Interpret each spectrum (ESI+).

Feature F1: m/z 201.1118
79.054:6 = C6H7+ (C4H10O4 lost),81.070:8 = C6H9+ (C4H8O4 lost),95.085:20 = C7H11+ (C3H6O4 lost),105.070:21 = C8H9+ (C2H8O4 lost)
123.080:96 = C8H11O+ (C2H6O3 lost),133.065:7 = C9H9O+ (CH8O3 lost),141.091:5 = C8H13O2+ (C2H4O2 lost),151.075:100 = C9H11O2+ (CH6O2 lost)
152.079:4,179.000:5,183.101:6 = C10H15O3+ (H2O lost)
-> Ion C10H17O4+, likely [M+H]+ of C10H16O4; structure open. Eluted at 2.5 min.
Chance of each structure for C10H16O4 [M+H]+: 13% COC(=O)C1C(CC=O)CC(O)C1C; 5% COC(=O)C1CC2CCC1C(O)C2O; 4% 2-(4-methoxycarbonylcyclohexyl)acetic acid, COC(=O)C1CCC(CC(=O)O)CC1; 3% methyl 5-(5-oxooxolan-2-yl)pentanoate, COC(=O)CCCCC1CCC(=O)O1; 75% none of these

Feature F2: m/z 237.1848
67.055:7 = C5H7+ (C10H18O2 lost),69.070:8 = C5H9+ (C10H16O2 lost),81.070:32 = C6H9+ (C9H16O2 lost),83.086:8 = C6H11+ (C9H14O2 lost)
93.070:5 = C7H9+ (C8H16O2 lost),95.086:100 = C7H11+ (C8H14O2 lost),97.101:13 = C7H13+ (C8H12O2 lost),107.085:13 = C8H11+ (C7H14O2 lost)
109.101:53 = C8H13+ (C7H12O2 lost),111.117:6 = C8H15+ (C7H10O2 lost),121.101:31 = C9H13+ (C6H12O2 lost),123.117:21 = C9H15+ (C6H10O2 lost)
135.117:7 = C10H15+ (C5H10O2 lost),137.132:12 = C10H17+ (C5H8O2 lost),139.112:9 = C9H15O+ (C6H10O lost),157.122:6 = C9H17O2+ (C6H8 lost)
163.112:7 = C11H15O+ (C4H10O lost),177.164:14 = C13H21+ (C2H4O2 lost),181.122:5 = C11H17O2+ (C4H8 lost),201.164:4 = C15H21+ (2 H2O lost)
219.174:7 = C15H23O+ (H2O lost),237.185:37 = C15H25O2+ (precursor)
-> The ion is C15H25O2+. Eluted at 2.5 min.

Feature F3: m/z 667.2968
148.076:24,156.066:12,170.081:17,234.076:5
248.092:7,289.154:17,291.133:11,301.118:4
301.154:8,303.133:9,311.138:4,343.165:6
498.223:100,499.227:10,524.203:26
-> No confident match or formula. Eluted at 2.5 min.

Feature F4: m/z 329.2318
55.055:16 = C4H7+,67.055:26 = C5H7+,69.070:32 = C5H9+,79.054:18 = C6H7+
81.070:55 = C6H9+,83.049:15 = C5H7O+,83.086:29 = C6H11+,89.060:21
93.070:40 = C7H9+,95.049:31 = C6H7O+,95.086:42 = C7H11+,97.065:17 = C6H9O+
97.101:14 = C7H13+,99.080:21 = C6H11O+,105.070:26 = C8H9+,107.086:45 = C8H11+
109.065:14 = C7H9O+,109.101:27 = C8H13+,111.080:21 = C7H11O+,112.076:14
119.086:24 = C9H11+,121.101:33 = C9H13+,125.096:100 = C8H13O+,131.086:17 = C10H11+ (C8H22O5 lost)
133.101:24 = C10H13+ (C8H20O5 lost),137.096:15 = C9H13O+ (C9H20O4 lost),145.101:20 = C11H13+ (C7H20O5 lost),147.117:26 = C11H15+ (C7H18O5 lost)
149.096:27 = C10H13O+ (C8H20O4 lost),159.117:15 = C12H15+ (C6H18O5 lost),163.112:16 = C11H15O+ (C7H18O4 lost),167.107:14 = C10H15O2+ (C8H18O3 lost)
237.148:23,266.175:17,275.200:66 = C18H27O2+ (3 H2O lost),293.210:45 = C18H29O3+ (2 H2O lost)
-> The ion is C18H33O5+. Eluted at 2.5 min.

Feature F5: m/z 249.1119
81.070:4 = C6H9+ (C8H8O4 lost),93.070:4 = C7H9+ (C7H8O4 lost),95.049:5 = C6H7O+ (C8H10O3 lost),95.085:4 = C7H11+ (C7H6O4 lost)
105.033:3 = C7H5O+ (C7H12O3 lost),105.070:7 = C8H9+ (C6H8O4 lost),107.049:5 = C7H7O+ (C7H10O3 lost),107.086:8 = C8H11+ (C6H6O4 lost)
109.065:4 = C7H9O+ (C7H8O3 lost),119.086:3 = C9H11+ (C5H6O4 lost),121.065:6 = C8H9O+ (C6H8O3 lost),121.101:4 = C9H13+ (C5H4O4 lost)
129.070:9 = C10H9+ (C4H8O4 lost),131.086:13 = C10H11+ (C4H6O4 lost),133.101:5 = C10H13+ (C4H4O4 lost),143.085:6 = C11H11+ (C3H6O4 lost)
145.101:6 = C11H13+ (C3H4O4 lost),157.065:5 = C11H9O+ (C3H8O3 lost),159.081:25 = C11H11O+ (C3H6O3 lost),161.096:10 = C11H13O+ (C3H4O3 lost)
163.112:3 = C11H15O+ (C3H2O3 lost),171.080:5 = C12H11O+ (C2H6O3 lost),171.116:4 = C13H15+ (CH2O4 lost),173.096:4 = C12H13O+ (C2H4O3 lost)
185.133:5,187.075:19 = C12H11O2+ (C2H6O2 lost),189.091:11 = C12H13O2+ (C2H4O2 lost),189.127:4
191.107:4 = C12H15O2+ (C2H2O2 lost),203.144:4,204.078:9 = C12H12O3+•,213.128:3
216.077:4 = C13H12O3+•,231.102:8 = C14H15O3+ (H2O lost),231.138:10,249.112:100 = C14H17O4+ (precursor)
-> The ion is C14H17O4+. Eluted at 2.5 min.

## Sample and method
Source given for the study: environmental samples
Acquired on: Q Exactive
Study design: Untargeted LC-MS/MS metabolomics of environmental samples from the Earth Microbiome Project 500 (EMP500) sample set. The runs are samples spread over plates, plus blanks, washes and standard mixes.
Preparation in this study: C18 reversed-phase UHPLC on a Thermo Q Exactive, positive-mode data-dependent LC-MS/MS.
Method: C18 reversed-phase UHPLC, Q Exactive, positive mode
Project: EMP 500 Metabolomics
